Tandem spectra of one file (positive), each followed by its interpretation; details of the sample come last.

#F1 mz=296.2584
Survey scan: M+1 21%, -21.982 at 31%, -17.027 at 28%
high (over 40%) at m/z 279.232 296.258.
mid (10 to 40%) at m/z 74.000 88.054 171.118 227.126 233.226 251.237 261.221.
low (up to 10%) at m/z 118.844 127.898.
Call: Ion formula C18H34NO2+; adduct and structure open. It comes off at 149 s. Collision energy 23.
Fragment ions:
233.226 C17H29+ (loss of CH5NO2)
251.237 C17H31O+ (loss of CH3NO)
261.221 C18H29O+ (loss of H2O + NH3)
279.232 C18H31O2+ (loss of NH3)
296.258 precursor

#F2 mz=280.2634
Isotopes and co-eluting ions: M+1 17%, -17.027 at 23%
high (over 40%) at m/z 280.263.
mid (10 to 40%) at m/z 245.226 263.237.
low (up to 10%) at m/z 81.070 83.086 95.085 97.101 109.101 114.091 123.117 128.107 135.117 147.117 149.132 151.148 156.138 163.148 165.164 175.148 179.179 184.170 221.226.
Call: Ion formula C18H34NO+; adduct and structure open. It comes off at 238 s. Collision energy 23.
Fragment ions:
81.070 C6H9+
83.086 C6H11+
95.085 C7H11+
97.101 C7H13+
109.101 C8H13+
114.091 C6H12NO+
123.117 C9H15+
128.107 C7H14NO+
135.117 C10H15+
147.117 C11H15+
149.132 C11H17+
151.148 C11H19+
156.138 C9H18NO+
163.148 C12H19+
165.164 C12H21+
179.179 C13H23+
184.170 C11H22NO+ (loss of C7H12)
221.226 C16H29+ (loss of C2H5NO)
245.226 C18H29+ (loss of H2O + NH3)
263.237 C18H31O+ (loss of NH3)
280.263 precursor

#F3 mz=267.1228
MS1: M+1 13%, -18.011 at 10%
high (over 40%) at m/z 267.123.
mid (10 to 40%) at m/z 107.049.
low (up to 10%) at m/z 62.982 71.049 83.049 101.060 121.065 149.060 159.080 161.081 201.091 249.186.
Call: Ion formula C14H19O5+; adduct and structure open. It comes off at 118 s. Collision energy 23.
Fragment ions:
71.049 C4H7O+
83.049 C5H7O+
101.060 C5H9O2+
107.049 C7H7O+
149.060 C9H9O2+
159.080 C11H11O+
161.081 C7H13O4+
201.091 C13H13O2+ (loss of CH6O3)
267.123 precursor

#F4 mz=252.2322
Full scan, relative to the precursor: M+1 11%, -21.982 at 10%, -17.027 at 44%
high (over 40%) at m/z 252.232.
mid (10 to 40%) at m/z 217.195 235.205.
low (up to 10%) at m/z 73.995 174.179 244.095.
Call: Ion formula C16H30NO+; adduct and structure open. It comes off at 182 s. Collision energy 23.
Fragment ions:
217.195 C16H25+ (loss of H2O + NH3)
235.205 C16H27O+ (loss of NH3)
252.232 precursor

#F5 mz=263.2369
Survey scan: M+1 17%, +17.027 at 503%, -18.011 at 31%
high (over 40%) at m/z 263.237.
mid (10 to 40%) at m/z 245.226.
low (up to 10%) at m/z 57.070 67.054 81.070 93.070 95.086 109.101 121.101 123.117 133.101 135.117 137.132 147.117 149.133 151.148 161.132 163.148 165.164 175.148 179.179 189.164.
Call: Ion formula C18H31O+; adduct and structure open. Class: Fatty Acyls. Possibly an in-source product of F2. It comes off at 238 s. Collision energy 23.
Fragment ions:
57.070 C4H9+
67.054 C5H7+
81.070 C6H9+
93.070 C7H9+
95.086 C7H11+
109.101 C8H13+
121.101 C9H13+
123.117 C9H15+
133.101 C10H13+
135.117 C10H15+
137.132 C10H17+
147.117 C11H15+
149.133 C11H17+
151.148 C11H19+
161.132 C12H17+
163.148 C12H19+
165.164 C12H21+ (loss of C6H10O)
175.148 C13H19+ (loss of C5H12O)
179.179 C13H23+ (loss of C5H8O)
189.164 C14H21+ (loss of C4H10O)
245.226 C18H29+ (loss of H2O)
263.237 precursor

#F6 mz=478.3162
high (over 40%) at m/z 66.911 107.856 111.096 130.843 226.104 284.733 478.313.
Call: No confident match or formula. It comes off at 210 s. Collision energy 23.

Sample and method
Sample origin: Homo sapiens
Acquired on: Thermo Orbitrap Exploris 240
Preparation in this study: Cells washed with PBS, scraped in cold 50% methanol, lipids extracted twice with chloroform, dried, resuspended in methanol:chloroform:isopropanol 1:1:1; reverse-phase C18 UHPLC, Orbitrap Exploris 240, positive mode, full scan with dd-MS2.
Sample metadata: treatment: mock infection; material: cultured fibroblast cells; strain: HFF-hTERT fibroblasts; time: 72 hours post infection; infection status: Uninfected
Title: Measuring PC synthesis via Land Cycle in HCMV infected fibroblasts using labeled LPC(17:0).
